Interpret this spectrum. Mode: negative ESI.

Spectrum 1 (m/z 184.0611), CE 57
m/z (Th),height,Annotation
57.9747,15,
82.9550,10,
84.0448,31,C4H6NO-
88.9259,11,
110.0599,12,C6H8NO- (C2H2O3 lost)
112.0761,100,C6H10NO- (C2O3 lost)
140.0167,28,
140.0710,16,C7H10NO2- (CO2 lost)
184.0607,41,C8H10NO4- (precursor)
The ion is C8H10NO4-. Class: Carboxylic acids and derivatives. Retention 43 s.

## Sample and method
Instrument: Thermo Q Exactive HF hybrid Orbitrap
Run details: treatment: Clonidinehydrochloride; material: bacterial growth medium; dose: 20 µM; medium: Brain Heart Infusion; run type: medium control
Study: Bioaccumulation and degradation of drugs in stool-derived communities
